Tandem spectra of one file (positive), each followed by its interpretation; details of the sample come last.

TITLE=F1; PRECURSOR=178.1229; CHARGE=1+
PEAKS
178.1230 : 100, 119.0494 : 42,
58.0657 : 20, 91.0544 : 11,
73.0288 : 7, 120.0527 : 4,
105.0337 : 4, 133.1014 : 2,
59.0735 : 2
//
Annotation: The ion is C11H16NO+. Eluted at 2.9 min.
Assigned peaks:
- 178.1230 C11H16NO+ (precursor)
- 133.1014 C10H13+
- 119.0494 C8H7O+
- 105.0337 C7H5O+
- 91.0544 C7H7+
- 58.0657 C3H8N+
Structure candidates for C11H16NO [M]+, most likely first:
- 0.16 (2-formylphenyl)methyl-trimethylazanium, C[N+](C)(C)Cc1ccccc1C=O
- 0.09 trimethyl(phenacyl)azanium, C[N+](C)(C)CC(=O)c1ccccc1
- 0.06 (3-formylphenyl)methyl-trimethylazanium, C[N+](C)(C)Cc1cccc(C=O)c1
- 0.69 something else

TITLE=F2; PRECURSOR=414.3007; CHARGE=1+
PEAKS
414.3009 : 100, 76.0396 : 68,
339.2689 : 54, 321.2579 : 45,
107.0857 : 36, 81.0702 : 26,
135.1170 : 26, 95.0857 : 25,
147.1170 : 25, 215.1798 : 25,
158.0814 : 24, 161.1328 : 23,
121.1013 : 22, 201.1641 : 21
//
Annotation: The ion is C26H40NO3+. Class: Steroids and steroid derivatives. Eluted at 3.0 min.
Assigned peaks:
- 414.3009 C26H40NO3+ (precursor)
- 339.2689 C24H35O+
- 321.2579 C24H33+
- 215.1798 C16H23+
- 201.1641 C15H21+
- 161.1328 C12H17+
- 158.0814 C7H12NO3+
- 147.1170 C11H15+
- 135.1170 C10H15+
- 121.1013 C9H13+
- 107.0857 C8H11+
- 95.0857 C7H11+
- 81.0702 C6H9+
- 76.0396 C2H6NO2+

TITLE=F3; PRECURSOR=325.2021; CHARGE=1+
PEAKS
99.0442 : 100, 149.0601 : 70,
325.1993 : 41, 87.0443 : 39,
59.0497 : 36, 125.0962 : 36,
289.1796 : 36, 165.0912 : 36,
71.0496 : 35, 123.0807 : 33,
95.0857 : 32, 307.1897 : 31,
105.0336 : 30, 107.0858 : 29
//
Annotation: Likely formula C18H28O5 ([M+H]+, ion C18H29O5+). Eluted at 3.0 min.
Assigned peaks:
- 325.1993 C18H29O5+ (precursor)
- 307.1897 C18H27O4+
- 289.1796 C18H25O3+
- 165.0912 C10H13O2+
- 149.0601 C9H9O2+
- 125.0962 C8H13O+
- 123.0807 C8H11O+
- 107.0858 C8H11+
- 105.0336 C7H5O+
- 99.0442 C5H7O2+
- 95.0857 C7H11+
- 87.0443 C4H7O2+
- 71.0496 C4H7O+
- 59.0497 C3H7O+
Structure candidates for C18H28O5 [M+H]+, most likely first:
- 0.10 2-[2-[2-(2-methylbutoxy)ethoxy]ethoxy]ethyl benzoate, CCC(C)COCCOCCOCCOC(=O)c1ccccc1
- 0.04 2-[2-(2-pentoxyethoxy)ethoxy]ethyl benzoate, CCCCCOCCOCCOCCOC(=O)c1ccccc1
- 0.86 something else

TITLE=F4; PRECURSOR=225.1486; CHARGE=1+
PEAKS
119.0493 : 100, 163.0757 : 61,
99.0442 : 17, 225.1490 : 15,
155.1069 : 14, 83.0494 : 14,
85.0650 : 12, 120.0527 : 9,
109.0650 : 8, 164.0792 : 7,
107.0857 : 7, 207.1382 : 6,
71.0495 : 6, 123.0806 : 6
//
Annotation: The ion is C13H21O3+. Eluted at 2.8 min.
Assigned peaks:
- 225.1490 C13H21O3+ (precursor)
- 207.1382 C13H19O2+
- 163.0757 C10H11O2+
- 155.1069 C9H15O2+
- 123.0806 C8H11O+
- 119.0493 C8H7O+
- 109.0650 C7H9O+
- 107.0857 C8H11+
- 99.0442 C5H7O2+
- 85.0650 C5H9O+
- 83.0494 C5H7O+
- 71.0495 C4H7O+

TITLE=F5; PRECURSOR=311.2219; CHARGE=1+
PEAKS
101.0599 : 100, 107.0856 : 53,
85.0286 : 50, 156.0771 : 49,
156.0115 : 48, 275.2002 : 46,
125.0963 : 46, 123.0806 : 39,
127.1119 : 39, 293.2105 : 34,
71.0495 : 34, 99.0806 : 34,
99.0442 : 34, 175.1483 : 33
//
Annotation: The ion is C18H31O4+. Eluted at 2.6 min.
Assigned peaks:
- 293.2105 C18H29O3+
- 275.2002 C18H27O2+
- 175.1483 C13H19+
- 127.1119 C8H15O+
- 125.0963 C8H13O+
- 123.0806 C8H11O+
- 107.0856 C8H11+
- 101.0599 C5H9O2+
- 99.0806 C6H11O+
- 99.0442 C5H7O2+
- 85.0286 C4H5O2+
- 71.0495 C4H7O+

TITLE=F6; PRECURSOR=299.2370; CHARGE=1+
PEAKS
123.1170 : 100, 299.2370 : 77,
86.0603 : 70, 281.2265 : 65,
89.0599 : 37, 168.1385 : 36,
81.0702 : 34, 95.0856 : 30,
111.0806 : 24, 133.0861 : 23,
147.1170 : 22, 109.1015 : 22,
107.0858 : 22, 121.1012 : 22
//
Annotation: The ion is C21H31O+. Eluted at 2.9 min.
Assigned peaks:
- 299.2370 C21H31O+ (precursor)
- 281.2265 C21H29+
- 147.1170 C11H15+
- 123.1170 C9H15+
- 121.1012 C9H13+
- 111.0806 C7H11O+
- 109.1015 C8H13+
- 107.0858 C8H11+
- 95.0856 C7H11+
- 81.0702 C6H9+

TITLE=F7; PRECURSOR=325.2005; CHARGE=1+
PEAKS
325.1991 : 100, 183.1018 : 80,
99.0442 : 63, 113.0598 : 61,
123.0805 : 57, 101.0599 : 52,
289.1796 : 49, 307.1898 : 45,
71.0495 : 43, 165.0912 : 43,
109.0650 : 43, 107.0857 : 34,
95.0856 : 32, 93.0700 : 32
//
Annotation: Likely formula C18H28O5 ([M+H]+, ion C18H29O5+). Eluted at 2.7 min.
Assigned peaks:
- 325.1991 C18H29O5+ (precursor)
- 307.1898 C18H27O4+
- 289.1796 C18H25O3+
- 183.1018 C10H15O3+
- 165.0912 C10H13O2+
- 123.0805 C8H11O+
- 113.0598 C6H9O2+
- 109.0650 C7H9O+
- 107.0857 C8H11+
- 101.0599 C5H9O2+
- 99.0442 C5H7O2+
- 95.0856 C7H11+
- 93.0700 C7H9+
- 71.0495 C4H7O+

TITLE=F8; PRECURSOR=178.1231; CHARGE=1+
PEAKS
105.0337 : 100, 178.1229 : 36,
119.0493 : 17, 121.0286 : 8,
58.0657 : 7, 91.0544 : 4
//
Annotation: The ion is C11H16NO+. Eluted at 2.5 min.
Assigned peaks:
- 178.1229 C11H16NO+ (precursor)
- 119.0493 C8H7O+
- 105.0337 C7H5O+
- 91.0544 C7H7+
- 58.0657 C3H8N+

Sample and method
Sample origin: Homo sapiens
Mass spectrometer: Q Exactive
This injection: extract: ethanol-water (9:1); material: feces; method: C18 reverse phase, positive ESI, Q Exactive; time: day 2
Tags: SEED, untargeted metabolomics, fecal
